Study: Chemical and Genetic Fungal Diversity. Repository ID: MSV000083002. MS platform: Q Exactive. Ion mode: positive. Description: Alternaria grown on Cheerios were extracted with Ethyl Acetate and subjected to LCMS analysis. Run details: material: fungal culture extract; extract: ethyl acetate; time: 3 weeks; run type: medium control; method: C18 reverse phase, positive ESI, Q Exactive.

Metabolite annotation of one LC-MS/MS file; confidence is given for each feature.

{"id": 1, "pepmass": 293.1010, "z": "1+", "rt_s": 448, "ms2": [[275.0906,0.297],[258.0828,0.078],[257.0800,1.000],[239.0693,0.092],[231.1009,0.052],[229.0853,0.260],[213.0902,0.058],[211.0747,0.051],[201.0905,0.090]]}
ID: Fragment formulas: 275.0906 C15H15O5+, 257.0800 C15H13O4+, 239.0693 C15H11O3+, 229.0853 C14H13O3+. [M+H]+, C15H16O6, COc1cc(O)c2c(c1)C1=CC(O)C(O)CC1(C)OC2=O, Altenuene [level 2]

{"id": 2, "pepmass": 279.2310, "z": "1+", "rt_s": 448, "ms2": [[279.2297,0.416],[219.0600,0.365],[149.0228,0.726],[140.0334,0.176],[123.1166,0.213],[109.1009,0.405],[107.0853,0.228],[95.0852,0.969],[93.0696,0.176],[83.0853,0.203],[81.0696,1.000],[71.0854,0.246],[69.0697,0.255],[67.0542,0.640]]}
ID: Ion formula C18H31O2+; adduct and structure open. Confidence 1.00.

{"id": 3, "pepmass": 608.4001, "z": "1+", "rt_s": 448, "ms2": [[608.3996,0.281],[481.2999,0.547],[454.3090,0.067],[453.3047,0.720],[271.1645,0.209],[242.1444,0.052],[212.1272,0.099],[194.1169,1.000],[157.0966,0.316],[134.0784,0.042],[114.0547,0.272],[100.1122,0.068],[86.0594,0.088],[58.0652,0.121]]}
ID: Assigned ions: 481.2999 C24H41N4O6+, 453.3047 C23H41N4O5+, 194.1169 C11H16NO2+. Ion C31H54N5O7+, likely [M+H]+ of C31H53N5O7; structure open. Class: Peptidomimetics. Confidence 0.97.
Possible structures for C31H53N5O7 [M+H]+ (probability): CCC(C)C1NC(=O)C2CCCN2C(=O)C(C(C)CC)OC(=O)CCNC(=O)C(C)N(C)C(=O)C(C(C)CC)N(C)C1=O: 7%; CCC(C)C1N=C(O)C2CCCN2C(=O)C(CC(C)C)OC(=O)CCN=C(O)C(C)N(C)C(=O)C(C(C)CC)N(C)C1=O: 6%; something else: 87%

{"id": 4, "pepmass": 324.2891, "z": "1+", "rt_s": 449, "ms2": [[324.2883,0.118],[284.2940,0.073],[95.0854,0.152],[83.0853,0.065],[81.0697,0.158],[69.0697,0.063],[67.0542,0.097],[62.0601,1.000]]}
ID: Peaks explained: 81.0697 C6H9+, 62.0601 C2H8NO+. [M+H]+ of NAE 18:2, C20H37NO2. Confidence 0.98.

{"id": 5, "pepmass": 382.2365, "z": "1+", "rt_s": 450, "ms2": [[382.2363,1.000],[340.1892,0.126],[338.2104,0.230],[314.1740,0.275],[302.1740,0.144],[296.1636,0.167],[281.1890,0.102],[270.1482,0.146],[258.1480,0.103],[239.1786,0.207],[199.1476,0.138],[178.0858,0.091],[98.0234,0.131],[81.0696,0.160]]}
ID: Main product ions: 338.2104 C22H28NO2+, 314.1740 C19H24NO3+, 296.1636 C19H22NO2+, 239.1786 C18H23+. Ion formula C24H32NO3+; adduct and structure open. Confidence 1.00.
Possible structures for C24H33NO4 [M+H-H2O]+ (probability): Altersetin, CC=CC=CC1C=CC2CC(C)CCC2C1(C)C(O)=C1C(=O)NC(C(C)O)C1=O: 30%; something else: 70%

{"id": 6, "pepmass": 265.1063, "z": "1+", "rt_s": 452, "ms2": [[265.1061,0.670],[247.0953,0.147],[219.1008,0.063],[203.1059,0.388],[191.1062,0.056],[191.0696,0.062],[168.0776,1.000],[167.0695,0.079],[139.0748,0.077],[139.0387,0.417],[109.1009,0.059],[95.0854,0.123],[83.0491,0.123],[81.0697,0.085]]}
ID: Peaks explained: 203.1059 C13H15O2+, 139.0387 C7H7O3+. Ion formula C14H17O5+; adduct and structure open. Confidence 1.00.

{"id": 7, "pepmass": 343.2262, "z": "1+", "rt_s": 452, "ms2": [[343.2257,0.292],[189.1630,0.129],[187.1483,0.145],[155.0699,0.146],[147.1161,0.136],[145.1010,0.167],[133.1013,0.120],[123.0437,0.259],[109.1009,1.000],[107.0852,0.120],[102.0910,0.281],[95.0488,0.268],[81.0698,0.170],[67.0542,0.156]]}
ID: Main product ions: 145.1010 C11H13+, 123.0437 C7H7O2+, 109.1009 C8H13+, 95.0488 C6H7O+, 81.0698 C6H9+, 67.0542 C5H7+. Ion formula C22H31O3+; adduct and structure open. Class: Prenol lipids. Confidence 1.00.

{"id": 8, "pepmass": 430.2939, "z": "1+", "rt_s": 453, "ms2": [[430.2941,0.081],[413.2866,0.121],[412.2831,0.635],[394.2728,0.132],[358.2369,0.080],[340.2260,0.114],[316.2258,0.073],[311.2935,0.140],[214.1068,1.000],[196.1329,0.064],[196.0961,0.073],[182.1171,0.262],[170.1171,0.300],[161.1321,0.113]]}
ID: Fragment formulas: 412.2831 C26H38NO3+, 214.1068 C10H16NO4+, 170.1171 C9H16NO2+. C26H39NO4, [M+H]+, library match (level 2). SMILES CCC(C)c1c(O)c(C(=O)C2C3C(C)CC(C)CC3C=CC2C2(C)OC2C)c(O)n1C

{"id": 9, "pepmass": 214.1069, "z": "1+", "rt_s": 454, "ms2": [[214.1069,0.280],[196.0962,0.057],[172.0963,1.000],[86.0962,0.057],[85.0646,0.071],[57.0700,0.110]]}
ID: Peaks explained: 196.0962 C10H14NO3+, 172.0963 C8H14NO3+, 86.0962 C5H12N+, 85.0646 C5H9O+, 57.0700 C4H9+. Ion formula C10H16NO4+; adduct and structure open. Confidence 1.00.

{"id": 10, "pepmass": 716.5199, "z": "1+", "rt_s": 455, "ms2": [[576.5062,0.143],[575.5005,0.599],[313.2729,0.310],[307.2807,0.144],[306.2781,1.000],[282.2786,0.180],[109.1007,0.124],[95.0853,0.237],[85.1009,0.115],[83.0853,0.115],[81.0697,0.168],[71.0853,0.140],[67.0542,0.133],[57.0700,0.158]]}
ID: Fragment formulas: 575.5005 C37H67O4+, 313.2729 C19H37O3+, 306.2781 C20H36NO+. PE 34:2, C39H74NO8P, [M+H]+; phosphatidylethanolamine by its class-specific fragments.

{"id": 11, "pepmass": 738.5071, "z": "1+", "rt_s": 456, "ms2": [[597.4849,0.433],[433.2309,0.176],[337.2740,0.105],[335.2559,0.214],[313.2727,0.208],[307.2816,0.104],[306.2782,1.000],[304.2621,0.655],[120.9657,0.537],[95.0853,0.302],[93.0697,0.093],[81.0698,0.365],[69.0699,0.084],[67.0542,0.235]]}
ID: Fragments: 306.2782 C20H36NO+, 304.2621 C20H34NO+. PE 36:5, C41H72NO8P, [M+H]+; phosphatidylethanolamine by its class-specific fragments.

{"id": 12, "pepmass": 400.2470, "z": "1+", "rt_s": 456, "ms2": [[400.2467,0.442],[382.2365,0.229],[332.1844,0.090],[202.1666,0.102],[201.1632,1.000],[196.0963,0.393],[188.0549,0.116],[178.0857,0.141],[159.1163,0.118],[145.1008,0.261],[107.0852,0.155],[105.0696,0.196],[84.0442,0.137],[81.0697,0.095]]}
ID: Neutral losses: H2O (water) to 382.2365. Formula C24H33NO4, ion [M+H]+. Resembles Altersetin (CC=CC=CC1C=CC2CC(C)CCC2C1(C)C(O)=C1C(=O)C(C(C)O)N=C1O) but not peak for peak; possibly an isomer. Alternative with the same formula: CC=CC=CC1C=CC2CC(C)CCC2C1(C)C(=O)c1c(O)[nH]c(C(C)O)c1O.
